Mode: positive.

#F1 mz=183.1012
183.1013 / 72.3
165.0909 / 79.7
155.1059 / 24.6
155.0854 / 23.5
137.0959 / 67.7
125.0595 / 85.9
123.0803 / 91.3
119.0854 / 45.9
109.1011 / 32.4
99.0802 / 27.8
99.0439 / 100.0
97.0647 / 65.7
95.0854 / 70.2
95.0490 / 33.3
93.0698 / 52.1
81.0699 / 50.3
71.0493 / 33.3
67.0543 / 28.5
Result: Composition C10H15O3+; not identified further. Confidence 1.00. Eluted at 331 s.
Fragment ions: m/z 67.0543 C5H7+; m/z 71.0493 C4H7O+; m/z 81.0699 C6H9+; m/z 93.0698 C7H9+ loss of C3H6O3; m/z 95.0490 C6H7O+ loss of C4H8O2; m/z 95.0854 C7H11+ loss of C3H4O3; m/z 97.0647 C6H9O+ loss of C4H6O2; m/z 99.0439 C5H7O2+ loss of C5H8O; m/z 99.0802 C6H11O+ loss of C4H4O2; m/z 109.1011 C8H13+ loss of C2H2O3; m/z 119.0854 C9H11+ loss of CH2O2 + H2O; m/z 125.0595 C7H9O2+ loss of C3H6O; m/z 137.0959 C9H13O+ loss of CH2O2; m/z 155.1059 C9H15O2+ loss of CO; m/z 165.0909 C10H13O2+ loss of H2O; m/z 183.1013 C10H15O3+ (precursor)

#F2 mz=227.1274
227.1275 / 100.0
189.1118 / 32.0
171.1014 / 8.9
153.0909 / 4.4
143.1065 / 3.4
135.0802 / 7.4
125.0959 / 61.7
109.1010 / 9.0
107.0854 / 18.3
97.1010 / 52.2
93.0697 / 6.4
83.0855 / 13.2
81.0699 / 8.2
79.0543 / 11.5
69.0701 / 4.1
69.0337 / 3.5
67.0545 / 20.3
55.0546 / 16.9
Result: Composition C12H19O4+; not identified further. Confidence 1.00. Eluted at 334 s.
Fragment ions: m/z 55.0546 C4H7+; m/z 67.0545 C5H7+; m/z 69.0337 C4H5O+; m/z 69.0701 C5H9+; m/z 79.0543 C6H7+; m/z 81.0699 C6H9+; m/z 83.0855 C6H11+; m/z 93.0697 C7H9+; m/z 97.1010 C7H13+; m/z 107.0854 C8H11+; m/z 109.1010 C8H13+; m/z 143.1065 C8H15O2+ loss of C4H4O2; m/z 153.0909 C9H13O2+ loss of C3H6O2; m/z 171.1014 C9H15O3+ loss of C3H4O; m/z 189.1118 C9H17O4+ loss of C3H2; m/z 227.1275 C12H19O4+ (precursor)

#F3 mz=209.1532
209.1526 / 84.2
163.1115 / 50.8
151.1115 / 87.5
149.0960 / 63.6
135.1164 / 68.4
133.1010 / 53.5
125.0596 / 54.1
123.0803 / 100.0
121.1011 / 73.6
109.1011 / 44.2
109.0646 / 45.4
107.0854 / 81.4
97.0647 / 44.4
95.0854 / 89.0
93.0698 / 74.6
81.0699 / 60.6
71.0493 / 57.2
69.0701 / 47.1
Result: Composition C13H21O2+; not identified further. Confidence 1.00. Eluted at 335 s.
Fragment ions: m/z 69.0701 C5H9+; m/z 71.0493 C4H7O+; m/z 81.0699 C6H9+; m/z 93.0698 C7H9+; m/z 95.0854 C7H11+; m/z 97.0647 C6H9O+; m/z 107.0854 C8H11+; m/z 109.0646 C7H9O+; m/z 109.1011 C8H13+; m/z 125.0596 C7H9O2+ loss of C6H12; m/z 133.1010 C10H13+ loss of C3H8O2; m/z 135.1164 C10H15+ loss of C3H6O2; m/z 149.0960 C10H13O+ loss of C3H8O; m/z 151.1115 C10H15O+ loss of C3H6O; m/z 163.1115 C11H15O+ loss of C2H6O; m/z 209.1526 C13H21O2+ (precursor)

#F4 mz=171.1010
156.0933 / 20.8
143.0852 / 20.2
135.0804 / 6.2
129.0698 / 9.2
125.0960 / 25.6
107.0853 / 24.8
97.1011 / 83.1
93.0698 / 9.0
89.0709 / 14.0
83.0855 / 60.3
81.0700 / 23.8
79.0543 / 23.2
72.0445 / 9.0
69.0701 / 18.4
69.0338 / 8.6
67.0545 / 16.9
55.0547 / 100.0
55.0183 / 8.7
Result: Composition C9H15O3+; not identified further. Likely class: Lactones. Confidence 1.00. Eluted at 337 s.
Fragment ions: m/z 55.0183 C3H3O+; m/z 55.0547 C4H7+; m/z 67.0545 C5H7+; m/z 69.0338 C4H5O+; m/z 69.0701 C5H9+; m/z 79.0543 C6H7+ loss of C3H8O3; m/z 81.0700 C6H9+ loss of C3H6O3; m/z 83.0855 C6H11+ loss of C3H4O3; m/z 93.0698 C7H9+ loss of C2H6O3; m/z 97.1011 C7H13+ loss of C2H2O3; m/z 107.0853 C8H11+ loss of CH2O2 + H2O

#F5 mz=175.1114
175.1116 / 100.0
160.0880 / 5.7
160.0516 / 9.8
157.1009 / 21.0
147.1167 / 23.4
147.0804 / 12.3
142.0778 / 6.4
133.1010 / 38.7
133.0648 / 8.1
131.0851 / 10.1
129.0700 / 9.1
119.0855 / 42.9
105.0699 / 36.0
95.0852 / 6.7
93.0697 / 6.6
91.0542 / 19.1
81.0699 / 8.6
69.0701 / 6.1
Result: Composition C12H15O+; not identified further. Confidence 1.00. Eluted at 338 s.
Fragment ions: m/z 69.0701 C5H9+; m/z 81.0699 C6H9+ loss of C6H6O; m/z 91.0542 C7H7+ loss of C5H8O; m/z 93.0697 C7H9+ loss of C5H6O; m/z 95.0852 C7H11+ loss of C5H4O; m/z 105.0699 C8H9+ loss of C4H6O; m/z 119.0855 C9H11+ loss of C3H4O; m/z 129.0700 C10H9+ loss of C2H6O; m/z 131.0851 C10H11+ loss of C2H4O; m/z 133.0648 C9H9O+ loss of C3H6; m/z 133.1010 C10H13+ loss of C2H2O; m/z 142.0778 C11H10+•; m/z 147.0804 C10H11O+ loss of C2H4; m/z 147.1167 C11H15+ loss of CO; m/z 157.1009 C12H13+ loss of H2O; m/z 160.0880 C11H12O+•; m/z 175.1116 C12H15O+ (precursor)

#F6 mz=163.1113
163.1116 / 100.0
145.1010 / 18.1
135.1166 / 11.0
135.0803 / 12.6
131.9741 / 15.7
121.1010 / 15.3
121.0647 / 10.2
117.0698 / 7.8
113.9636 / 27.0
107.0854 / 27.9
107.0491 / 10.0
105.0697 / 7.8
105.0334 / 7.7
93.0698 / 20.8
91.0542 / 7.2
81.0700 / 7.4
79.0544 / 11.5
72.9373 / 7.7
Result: Composition C11H15O+; not identified further. Confidence 1.00. Eluted at 338 s.
Fragment ions: m/z 79.0544 C6H7+ loss of C5H8O; m/z 81.0700 C6H9+ loss of C5H6O; m/z 91.0542 C7H7+ loss of C4H8O; m/z 93.0698 C7H9+ loss of C4H6O; m/z 105.0334 C7H5O+ loss of C4H10; m/z 105.0697 C8H9+ loss of C3H6O; m/z 107.0491 C7H7O+ loss of C4H8; m/z 107.0854 C8H11+ loss of C3H4O; m/z 117.0698 C9H9+ loss of C2H6O; m/z 121.0647 C8H9O+ loss of C3H6; m/z 135.1166 C10H15+ loss of CO; m/z 145.1010 C11H13+ loss of H2O; m/z 163.1116 C11H15O+ (precursor)

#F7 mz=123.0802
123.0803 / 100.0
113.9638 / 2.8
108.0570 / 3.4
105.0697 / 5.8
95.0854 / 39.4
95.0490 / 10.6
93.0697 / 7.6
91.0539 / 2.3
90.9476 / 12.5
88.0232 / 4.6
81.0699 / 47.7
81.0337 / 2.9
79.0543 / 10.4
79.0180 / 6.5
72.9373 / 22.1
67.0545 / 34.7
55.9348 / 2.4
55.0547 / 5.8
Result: Composition C8H11O+; not identified further. Confidence 1.00. Eluted at 339 s.
Fragment ions: m/z 55.0547 C4H7+ loss of C4H4O; m/z 67.0545 C5H7+ loss of C3H4O; m/z 79.0180 C5H3O+ loss of C3H8; m/z 79.0543 C6H7+ loss of C2H4O; m/z 81.0337 C5H5O+ loss of C3H6; m/z 81.0699 C6H9+ loss of C2H2O; m/z 91.0539 C7H7+ loss of CH4O; m/z 93.0697 C7H9+ loss of CH2O; m/z 95.0490 C6H7O+ loss of C2H4; m/z 95.0854 C7H11+ loss of CO; m/z 105.0697 C8H9+ loss of H2O

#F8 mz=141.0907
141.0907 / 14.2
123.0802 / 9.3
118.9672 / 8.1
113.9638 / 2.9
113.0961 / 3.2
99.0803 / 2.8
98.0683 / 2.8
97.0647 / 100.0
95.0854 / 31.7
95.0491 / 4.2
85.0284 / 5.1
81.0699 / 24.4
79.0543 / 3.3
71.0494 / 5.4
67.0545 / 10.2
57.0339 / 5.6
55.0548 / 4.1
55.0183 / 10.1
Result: Composition C8H13O2+; not identified further. Confidence 0.99. Eluted at 339 s.
Fragment ions: m/z 55.0183 C3H3O+ loss of C5H10O; m/z 55.0548 C4H7+ loss of C4H6O2; m/z 57.0339 C3H5O+ loss of C5H8O; m/z 67.0545 C5H7+ loss of C3H6O2; m/z 71.0494 C4H7O+ loss of C4H6O; m/z 81.0699 C6H9+ loss of C2H4O2; m/z 85.0284 C4H5O2+ loss of C4H8; m/z 95.0491 C6H7O+ loss of C2H6O; m/z 95.0854 C7H11+ loss of CH2O2; m/z 97.0647 C6H9O+ loss of C2H4O; m/z 141.0907 C8H13O2+ (precursor)

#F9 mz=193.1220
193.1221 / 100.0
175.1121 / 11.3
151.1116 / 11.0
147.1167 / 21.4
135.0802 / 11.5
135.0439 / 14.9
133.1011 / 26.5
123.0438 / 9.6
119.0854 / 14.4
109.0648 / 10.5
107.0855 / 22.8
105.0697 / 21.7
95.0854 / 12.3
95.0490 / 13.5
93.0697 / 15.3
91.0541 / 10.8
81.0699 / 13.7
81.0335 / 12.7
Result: Composition C12H17O2+; not identified further. Confidence 1.00. Eluted at 340 s.
Fragment ions: m/z 81.0335 C5H5O+; m/z 81.0699 C6H9+; m/z 91.0541 C7H7+; m/z 93.0697 C7H9+; m/z 95.0490 C6H7O+ loss of C6H10O; m/z 95.0854 C7H11+ loss of C5H6O2; m/z 105.0697 C8H9+ loss of C4H8O2; m/z 107.0855 C8H11+ loss of C4H6O2; m/z 109.0648 C7H9O+ loss of C5H8O; m/z 119.0854 C9H11+ loss of C3H6O2; m/z 123.0438 C7H7O2+ loss of C5H10; m/z 133.1011 C10H13+ loss of C2H4O2; m/z 135.0439 C8H7O2+ loss of C4H10; m/z 147.1167 C11H15+ loss of CH2O2; m/z 151.1116 C10H15O+ loss of C2H2O; m/z 175.1121 C12H15O+ loss of H2O; m/z 193.1221 C12H17O2+ (precursor)

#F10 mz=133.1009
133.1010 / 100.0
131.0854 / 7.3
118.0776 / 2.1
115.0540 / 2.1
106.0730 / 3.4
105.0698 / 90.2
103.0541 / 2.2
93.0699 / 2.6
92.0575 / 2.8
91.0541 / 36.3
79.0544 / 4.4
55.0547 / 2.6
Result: Composition C10H13+; not identified further. Confidence 1.00. Eluted at 340 s.
Fragment ions: m/z 79.0544 C6H7+ loss of C4H6; m/z 91.0541 C7H7+ loss of C3H6; m/z 105.0698 C8H9+ loss of C2H4; m/z 133.1010 C10H13+ (precursor)

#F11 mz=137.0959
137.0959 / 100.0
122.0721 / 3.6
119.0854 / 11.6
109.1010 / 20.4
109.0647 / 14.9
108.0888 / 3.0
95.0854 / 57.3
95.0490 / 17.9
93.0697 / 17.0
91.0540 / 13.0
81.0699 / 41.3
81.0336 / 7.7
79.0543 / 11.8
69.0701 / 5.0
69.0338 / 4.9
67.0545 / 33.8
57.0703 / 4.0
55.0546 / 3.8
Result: Composition C9H13O+; not identified further. Confidence 1.00. Eluted at 342 s.
Fragment ions: m/z 55.0546 C4H7+ loss of C5H6O; m/z 57.0703 C4H9+ loss of C5H4O; m/z 67.0545 C5H7+ loss of C4H6O; m/z 69.0338 C4H5O+ loss of C5H8; m/z 69.0701 C5H9+ loss of C4H4O; m/z 79.0543 C6H7+ loss of C3H6O; m/z 81.0336 C5H5O+ loss of C4H8; m/z 81.0699 C6H9+ loss of C3H4O; m/z 91.0540 C7H7+ loss of C2H6O; m/z 93.0697 C7H9+ loss of C2H4O; m/z 95.0490 C6H7O+ loss of C3H6; m/z 95.0854 C7H11+ loss of C2H2O; m/z 109.0647 C7H9O+ loss of C2H4; m/z 109.1010 C8H13+ loss of CO; m/z 119.0854 C9H11+ loss of H2O; m/z 137.0959 C9H13O+ (precursor)

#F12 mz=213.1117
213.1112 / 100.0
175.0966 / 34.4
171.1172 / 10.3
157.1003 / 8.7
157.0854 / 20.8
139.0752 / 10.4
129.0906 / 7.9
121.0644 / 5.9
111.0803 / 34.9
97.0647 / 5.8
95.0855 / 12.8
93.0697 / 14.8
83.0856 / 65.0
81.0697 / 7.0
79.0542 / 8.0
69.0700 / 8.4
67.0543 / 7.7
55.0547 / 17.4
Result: Composition C11H17O4+; not identified further. Confidence 0.99. Eluted at 344 s.
Fragment ions: m/z 55.0547 C4H7+; m/z 67.0543 C5H7+; m/z 69.0700 C5H9+; m/z 79.0542 C6H7+; m/z 81.0697 C6H9+; m/z 83.0856 C6H11+; m/z 93.0697 C7H9+; m/z 95.0855 C7H11+; m/z 97.0647 C6H9O+; m/z 111.0803 C7H11O+; m/z 121.0644 C8H9O+ loss of C3H8O3; m/z 129.0906 C7H13O2+ loss of C4H4O2; m/z 139.0752 C8H11O2+ loss of C3H6O2; m/z 157.0854 C8H13O3+ loss of C3H4O; m/z 175.0966 C8H15O4+ loss of C3H2; m/z 213.1112 C11H17O4+ (precursor)

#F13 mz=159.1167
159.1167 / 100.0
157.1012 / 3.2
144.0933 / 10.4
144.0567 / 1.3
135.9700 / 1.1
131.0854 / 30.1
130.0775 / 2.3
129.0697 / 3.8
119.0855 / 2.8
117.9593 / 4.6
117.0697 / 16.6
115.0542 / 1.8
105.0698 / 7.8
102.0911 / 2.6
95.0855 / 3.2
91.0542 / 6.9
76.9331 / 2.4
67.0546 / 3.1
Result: Composition C12H15+; not identified further. Confidence 1.00. Eluted at 344 s.
Fragment ions: m/z 67.0546 C5H7+ loss of C7H8; m/z 91.0542 C7H7+ loss of C5H8; m/z 95.0855 C7H11+ loss of C5H4; m/z 105.0698 C8H9+ loss of C4H6; m/z 115.0542 C9H7+ loss of C3H8; m/z 117.0697 C9H9+ loss of C3H6; m/z 119.0855 C9H11+ loss of C3H4; m/z 129.0697 C10H9+ loss of C2H6; m/z 131.0854 C10H11+ loss of C2H4; m/z 144.0933 C11H12+•; m/z 159.1167 C12H15+ (precursor)

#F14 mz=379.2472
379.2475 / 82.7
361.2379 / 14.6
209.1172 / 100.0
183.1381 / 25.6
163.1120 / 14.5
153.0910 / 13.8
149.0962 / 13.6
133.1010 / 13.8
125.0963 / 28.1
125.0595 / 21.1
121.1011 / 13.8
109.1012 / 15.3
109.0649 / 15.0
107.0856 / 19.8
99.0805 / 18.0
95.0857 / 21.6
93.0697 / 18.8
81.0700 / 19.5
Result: Composition C22H35O5+; not identified further. Confidence 1.00. Eluted at 349 s.
Fragment ions: m/z 81.0700 C6H9+; m/z 93.0697 C7H9+; m/z 95.0857 C7H11+; m/z 99.0805 C6H11O+; m/z 107.0856 C8H11+; m/z 109.0649 C7H9O+; m/z 109.1012 C8H13+; m/z 125.0595 C7H9O2+; m/z 133.1010 C10H13+; m/z 149.0962 C10H13O+; m/z 153.0910 C9H13O2+; m/z 163.1120 C11H15O+; m/z 183.1381 C11H19O2+; m/z 209.1172 C12H17O3+; m/z 361.2379 C22H33O4+ loss of H2O; m/z 379.2475 C22H35O5+ (precursor)

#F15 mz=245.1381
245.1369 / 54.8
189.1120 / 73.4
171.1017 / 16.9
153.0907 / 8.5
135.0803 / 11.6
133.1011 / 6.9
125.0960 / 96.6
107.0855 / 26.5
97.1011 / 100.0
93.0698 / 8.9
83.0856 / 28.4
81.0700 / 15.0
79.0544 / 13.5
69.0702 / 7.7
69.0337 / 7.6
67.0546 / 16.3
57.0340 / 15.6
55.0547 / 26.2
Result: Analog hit: Diethyl 2-methyl-3-oxosuccinate | CCOC(=O)C(=O)C(C)C(=O)OCC | [M+H]+ | delta +42.0470 | +C3H6. Ion C12H21O5+, neutral C12H20O5. The link is tentative. Eluted at 353 s.
Fragment ions: m/z 55.0547 C4H7+; m/z 57.0340 C3H5O+; m/z 67.0546 C5H7+; m/z 69.0337 C4H5O+; m/z 69.0702 C5H9+; m/z 79.0544 C6H7+; m/z 81.0700 C6H9+; m/z 83.0856 C6H11+; m/z 93.0698 C7H9+; m/z 97.1011 C7H13+; m/z 107.0855 C8H11+; m/z 153.0907 C9H13O2+ loss of C3H8O3; m/z 171.1017 C9H15O3+ loss of C3H6O2; m/z 189.1120 C9H17O4+ loss of C3H4O; m/z 245.1369 C12H21O5+ (precursor)

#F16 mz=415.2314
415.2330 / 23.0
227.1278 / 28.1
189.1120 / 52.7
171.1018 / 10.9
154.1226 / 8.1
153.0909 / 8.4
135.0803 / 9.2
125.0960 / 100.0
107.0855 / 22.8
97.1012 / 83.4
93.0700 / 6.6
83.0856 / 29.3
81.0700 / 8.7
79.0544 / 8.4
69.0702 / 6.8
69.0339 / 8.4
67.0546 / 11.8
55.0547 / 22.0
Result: Composition C21H35O8+; not identified further. Confidence 0.94. Eluted at 358 s.
Fragment ions: m/z 55.0547 C4H7+; m/z 67.0546 C5H7+; m/z 69.0339 C4H5O+; m/z 69.0702 C5H9+; m/z 79.0544 C6H7+; m/z 81.0700 C6H9+; m/z 83.0856 C6H11+; m/z 93.0700 C7H9+; m/z 97.1012 C7H13+; m/z 107.0855 C8H11+; m/z 153.0909 C9H13O2+; m/z 171.1018 C9H15O3+; m/z 189.1120 C9H17O4+; m/z 227.1278 C12H19O4+; m/z 415.2330 C21H35O8+ (precursor)

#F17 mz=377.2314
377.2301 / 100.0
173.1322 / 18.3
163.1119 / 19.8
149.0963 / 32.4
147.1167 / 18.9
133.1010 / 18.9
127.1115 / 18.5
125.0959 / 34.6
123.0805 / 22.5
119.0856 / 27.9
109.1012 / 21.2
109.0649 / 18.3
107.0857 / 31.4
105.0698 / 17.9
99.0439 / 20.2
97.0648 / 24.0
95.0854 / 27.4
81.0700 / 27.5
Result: Composition C22H33O5+; not identified further. Confidence 0.93. Eluted at 361 s.
Fragment ions: m/z 81.0700 C6H9+; m/z 95.0854 C7H11+; m/z 97.0648 C6H9O+; m/z 99.0439 C5H7O2+; m/z 105.0698 C8H9+; m/z 107.0857 C8H11+; m/z 109.0649 C7H9O+; m/z 109.1012 C8H13+; m/z 119.0856 C9H11+; m/z 127.1115 C8H15O+; m/z 133.1010 C10H13+; m/z 147.1167 C11H15+; m/z 149.0963 C10H13O+; m/z 163.1119 C11H15O+; m/z 173.1322 C13H17+; m/z 377.2301 C22H33O5+ (precursor)

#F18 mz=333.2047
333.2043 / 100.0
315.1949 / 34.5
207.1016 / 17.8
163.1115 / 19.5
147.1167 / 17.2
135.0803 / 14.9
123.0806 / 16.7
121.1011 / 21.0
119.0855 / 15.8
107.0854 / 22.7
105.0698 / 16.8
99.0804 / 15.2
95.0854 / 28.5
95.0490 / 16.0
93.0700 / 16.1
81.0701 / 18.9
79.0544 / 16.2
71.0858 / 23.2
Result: Composition C20H29O4+; not identified further. Confidence 0.98. Eluted at 361 s.
Fragment ions: m/z 71.0858 C5H11+; m/z 79.0544 C6H7+; m/z 81.0701 C6H9+; m/z 93.0700 C7H9+; m/z 95.0490 C6H7O+; m/z 95.0854 C7H11+; m/z 99.0804 C6H11O+; m/z 105.0698 C8H9+; m/z 107.0854 C8H11+; m/z 119.0855 C9H11+; m/z 147.1167 C11H15+; m/z 163.1115 C11H15O+; m/z 207.1016 C12H15O3+; m/z 315.1949 C20H27O3+ loss of H2O; m/z 333.2043 C20H29O4+ (precursor)

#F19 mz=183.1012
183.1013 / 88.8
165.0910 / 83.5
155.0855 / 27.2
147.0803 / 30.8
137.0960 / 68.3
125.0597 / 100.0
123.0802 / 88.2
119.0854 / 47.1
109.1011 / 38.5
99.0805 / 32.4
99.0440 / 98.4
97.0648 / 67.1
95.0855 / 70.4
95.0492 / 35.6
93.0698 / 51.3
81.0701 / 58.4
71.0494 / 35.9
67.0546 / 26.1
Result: Composition C10H15O3+; not identified further. Confidence 1.00. Eluted at 362 s.
Fragment ions: m/z 67.0546 C5H7+; m/z 71.0494 C4H7O+; m/z 81.0701 C6H9+; m/z 93.0698 C7H9+ loss of C3H6O3; m/z 95.0492 C6H7O+ loss of C4H8O2; m/z 95.0855 C7H11+ loss of C3H4O3; m/z 97.0648 C6H9O+ loss of C4H6O2; m/z 99.0440 C5H7O2+ loss of C5H8O; m/z 99.0805 C6H11O+ loss of C4H4O2; m/z 109.1011 C8H13+ loss of C2H2O3; m/z 119.0854 C9H11+ loss of CH2O2 + H2O; m/z 125.0597 C7H9O2+ loss of C3H6O; m/z 137.0960 C9H13O+ loss of CH2O2; m/z 147.0803 C10H11O+ loss of 2 H2O; m/z 165.0910 C10H13O2+ loss of H2O; m/z 183.1013 C10H15O3+ (precursor)

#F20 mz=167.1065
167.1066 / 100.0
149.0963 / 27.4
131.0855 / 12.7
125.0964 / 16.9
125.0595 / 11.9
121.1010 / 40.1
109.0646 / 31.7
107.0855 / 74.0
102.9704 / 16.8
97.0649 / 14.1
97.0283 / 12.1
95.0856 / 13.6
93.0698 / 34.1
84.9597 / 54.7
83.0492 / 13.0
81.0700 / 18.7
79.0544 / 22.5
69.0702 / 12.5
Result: Composition C10H15O2+; not identified further. Confidence 1.00. Eluted at 363 s.
Fragment ions: m/z 69.0702 C5H9+ loss of C5H6O2; m/z 79.0544 C6H7+ loss of C4H8O2; m/z 81.0700 C6H9+ loss of C4H6O2; m/z 83.0492 C5H7O+ loss of C5H8O; m/z 93.0698 C7H9+ loss of C3H6O2; m/z 95.0856 C7H11+ loss of C3H4O2; m/z 97.0283 C5H5O2+ loss of C5H10; m/z 97.0649 C6H9O+ loss of C4H6O; m/z 107.0855 C8H11+ loss of C2H4O2; m/z 109.0646 C7H9O+ loss of C3H6O; m/z 125.0595 C7H9O2+ loss of C3H6; m/z 131.0855 C10H11+ loss of 2 H2O; m/z 149.0963 C10H13O+ loss of H2O; m/z 167.1066 C10H15O2+ (precursor)

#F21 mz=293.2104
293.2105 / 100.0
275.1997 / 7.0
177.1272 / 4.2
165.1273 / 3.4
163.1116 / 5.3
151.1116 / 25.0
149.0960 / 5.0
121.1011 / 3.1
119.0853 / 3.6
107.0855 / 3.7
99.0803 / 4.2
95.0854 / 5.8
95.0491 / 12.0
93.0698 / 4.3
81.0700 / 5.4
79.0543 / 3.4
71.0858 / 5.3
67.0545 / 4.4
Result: Composition C18H29O3+; not identified further. Confidence 1.00. Eluted at 363 s.
Fragment ions: m/z 67.0545 C5H7+; m/z 71.0858 C5H11+; m/z 79.0543 C6H7+; m/z 81.0700 C6H9+; m/z 93.0698 C7H9+; m/z 95.0491 C6H7O+; m/z 95.0854 C7H11+; m/z 99.0803 C6H11O+; m/z 107.0855 C8H11+; m/z 119.0853 C9H11+; m/z 149.0960 C10H13O+; m/z 151.1116 C10H15O+; m/z 163.1116 C11H15O+; m/z 165.1273 C11H17O+; m/z 177.1272 C12H17O+; m/z 275.1997 C18H27O2+ loss of H2O; m/z 293.2105 C18H29O3+ (precursor)

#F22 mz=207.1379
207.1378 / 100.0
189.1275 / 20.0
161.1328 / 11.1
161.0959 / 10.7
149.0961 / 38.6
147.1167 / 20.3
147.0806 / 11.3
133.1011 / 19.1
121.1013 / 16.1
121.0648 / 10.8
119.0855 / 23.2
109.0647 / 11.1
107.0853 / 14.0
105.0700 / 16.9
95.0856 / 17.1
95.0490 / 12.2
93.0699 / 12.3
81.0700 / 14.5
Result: Composition C13H19O2+; not identified further. Confidence 1.00. Eluted at 364 s.
Fragment ions: m/z 81.0700 C6H9+; m/z 93.0699 C7H9+; m/z 95.0490 C6H7O+; m/z 95.0856 C7H11+; m/z 105.0700 C8H9+; m/z 107.0853 C8H11+; m/z 109.0647 C7H9O+ loss of C6H10O; m/z 119.0855 C9H11+ loss of C4H8O2; m/z 121.0648 C8H9O+ loss of C5H10O; m/z 133.1011 C10H13+ loss of C3H6O2; m/z 147.0806 C10H11O+ loss of C3H8O; m/z 147.1167 C11H15+ loss of C2H4O2; m/z 149.0961 C10H13O+ loss of C3H6O; m/z 161.0959 C11H13O+ loss of C2H6O; m/z 161.1328 C12H17+ loss of CH2O2; m/z 189.1275 C13H17O+ loss of H2O; m/z 207.1378 C13H19O2+ (precursor)

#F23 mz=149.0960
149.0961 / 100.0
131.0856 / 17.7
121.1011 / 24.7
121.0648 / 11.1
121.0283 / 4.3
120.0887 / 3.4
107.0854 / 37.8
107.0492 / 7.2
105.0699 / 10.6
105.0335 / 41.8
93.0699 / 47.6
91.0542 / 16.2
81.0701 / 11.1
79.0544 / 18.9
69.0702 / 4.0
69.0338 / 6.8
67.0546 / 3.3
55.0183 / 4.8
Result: Composition C10H13O+; not identified further. Confidence 1.00. Possibly an in-source product of F17. Eluted at 365 s.
Fragment ions: m/z 55.0183 C3H3O+ loss of C7H10; m/z 67.0546 C5H7+ loss of C5H6O; m/z 69.0338 C4H5O+ loss of C6H8; m/z 69.0702 C5H9+ loss of C5H4O; m/z 79.0544 C6H7+ loss of C4H6O; m/z 81.0701 C6H9+ loss of C4H4O; m/z 91.0542 C7H7+ loss of C3H6O; m/z 93.0699 C7H9+ loss of C3H4O; m/z 105.0335 C7H5O+ loss of C3H8; m/z 105.0699 C8H9+ loss of C2H4O; m/z 107.0492 C7H7O+ loss of C3H6; m/z 107.0854 C8H11+ loss of C2H2O; m/z 121.0648 C8H9O+ loss of C2H4; m/z 131.0856 C10H11+ loss of H2O; m/z 149.0961 C10H13O+ (precursor)

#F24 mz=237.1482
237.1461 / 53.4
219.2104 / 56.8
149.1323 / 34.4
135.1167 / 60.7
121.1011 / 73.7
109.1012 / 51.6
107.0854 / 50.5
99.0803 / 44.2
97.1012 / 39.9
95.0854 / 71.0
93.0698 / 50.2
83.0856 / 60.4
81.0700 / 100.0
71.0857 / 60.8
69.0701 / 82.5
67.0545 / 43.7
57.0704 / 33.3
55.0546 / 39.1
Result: No confident match or formula. Eluted at 365 s.

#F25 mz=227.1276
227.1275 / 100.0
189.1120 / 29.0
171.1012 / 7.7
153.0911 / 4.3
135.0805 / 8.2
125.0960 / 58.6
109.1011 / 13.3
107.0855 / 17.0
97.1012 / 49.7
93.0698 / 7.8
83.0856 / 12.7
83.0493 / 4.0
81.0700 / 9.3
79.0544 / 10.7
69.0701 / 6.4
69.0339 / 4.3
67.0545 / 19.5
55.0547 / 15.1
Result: Composition C12H19O4+; not identified further. Confidence 1.00. Eluted at 365 s.
Fragment ions: m/z 55.0547 C4H7+; m/z 67.0545 C5H7+; m/z 69.0339 C4H5O+; m/z 69.0701 C5H9+; m/z 79.0544 C6H7+; m/z 81.0700 C6H9+; m/z 83.0493 C5H7O+; m/z 83.0856 C6H11+; m/z 93.0698 C7H9+; m/z 97.1012 C7H13+; m/z 107.0855 C8H11+; m/z 109.1011 C8H13+; m/z 153.0911 C9H13O2+ loss of C3H6O2; m/z 171.1012 C9H15O3+ loss of C3H4O; m/z 189.1120 C9H17O4+ loss of C3H2; m/z 227.1275 C12H19O4+ (precursor)

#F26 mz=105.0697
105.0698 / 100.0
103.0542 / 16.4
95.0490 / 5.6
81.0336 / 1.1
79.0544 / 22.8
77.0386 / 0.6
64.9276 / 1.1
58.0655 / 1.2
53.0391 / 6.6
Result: Composition C8H9+; not identified further. Confidence 1.00. Eluted at 368 s.
Fragment ions: m/z 53.0391 C4H5+ loss of C4H4; m/z 79.0544 C6H7+ loss of C2H2; m/z 105.0698 C8H9+ (precursor)

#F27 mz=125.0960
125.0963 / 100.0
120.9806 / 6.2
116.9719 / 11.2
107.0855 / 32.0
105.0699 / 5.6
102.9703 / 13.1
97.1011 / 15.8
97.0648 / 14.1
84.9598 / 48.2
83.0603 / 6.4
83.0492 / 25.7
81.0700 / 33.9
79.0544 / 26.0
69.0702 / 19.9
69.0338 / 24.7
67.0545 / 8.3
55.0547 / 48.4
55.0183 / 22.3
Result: Composition C8H13O+; not identified further. Confidence 1.00. Eluted at 370 s.
Fragment ions: m/z 55.0183 C3H3O+ loss of C5H10; m/z 55.0547 C4H7+ loss of C4H6O; m/z 67.0545 C5H7+ loss of C3H6O; m/z 69.0338 C4H5O+ loss of C4H8; m/z 69.0702 C5H9+ loss of C3H4O; m/z 79.0544 C6H7+ loss of C2H6O; m/z 81.0700 C6H9+ loss of C2H4O; m/z 83.0492 C5H7O+ loss of C3H6; m/z 97.0648 C6H9O+ loss of C2H4; m/z 97.1011 C7H13+ loss of CO; m/z 107.0855 C8H11+ loss of H2O

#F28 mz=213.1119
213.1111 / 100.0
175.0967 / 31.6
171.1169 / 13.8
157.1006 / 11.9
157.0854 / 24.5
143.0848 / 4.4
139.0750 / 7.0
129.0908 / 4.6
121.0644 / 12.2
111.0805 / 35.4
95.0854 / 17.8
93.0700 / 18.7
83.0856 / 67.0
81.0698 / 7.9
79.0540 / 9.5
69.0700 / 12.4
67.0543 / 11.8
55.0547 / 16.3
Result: Composition C11H17O4+; not identified further. Confidence 0.99. Eluted at 377 s.
Fragment ions: m/z 55.0547 C4H7+; m/z 67.0543 C5H7+; m/z 69.0700 C5H9+; m/z 79.0540 C6H7+; m/z 81.0698 C6H9+; m/z 83.0856 C6H11+; m/z 93.0700 C7H9+; m/z 95.0854 C7H11+; m/z 111.0805 C7H11O+; m/z 121.0644 C8H9O+ loss of C3H8O3; m/z 129.0908 C7H13O2+ loss of C4H4O2; m/z 139.0750 C8H11O2+ loss of C3H6O2; m/z 157.0854 C8H13O3+ loss of C3H4O; m/z 175.0967 C8H15O4+ loss of C3H2; m/z 213.1111 C11H17O4+ (precursor)

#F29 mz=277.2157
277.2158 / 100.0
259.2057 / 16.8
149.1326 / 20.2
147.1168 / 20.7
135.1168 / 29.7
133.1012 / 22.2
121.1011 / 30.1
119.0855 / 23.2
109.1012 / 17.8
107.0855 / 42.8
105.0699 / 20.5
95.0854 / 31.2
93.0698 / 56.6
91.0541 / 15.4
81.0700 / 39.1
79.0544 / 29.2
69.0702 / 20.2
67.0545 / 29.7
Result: Composition C18H29O2+; not identified further. Confidence 1.00. Eluted at 377 s.
Fragment ions: m/z 67.0545 C5H7+; m/z 69.0702 C5H9+; m/z 79.0544 C6H7+; m/z 81.0700 C6H9+; m/z 91.0541 C7H7+; m/z 93.0698 C7H9+; m/z 95.0854 C7H11+; m/z 105.0699 C8H9+; m/z 107.0855 C8H11+; m/z 109.1012 C8H13+; m/z 119.0855 C9H11+; m/z 133.1012 C10H13+; m/z 135.1168 C10H15+; m/z 147.1168 C11H15+; m/z 149.1326 C11H17+; m/z 259.2057 C18H27O+ loss of H2O; m/z 277.2158 C18H29O2+ (precursor)

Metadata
Organism: Homo sapiens
Mass spectrometer: Q Exactive
Method: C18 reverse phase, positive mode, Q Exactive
Treatment: sleep restriction/sleep loss
Time: visit 1
Extract: ethanol-water (9:1)
Material: stool
Data set: ONR Primary - Stool
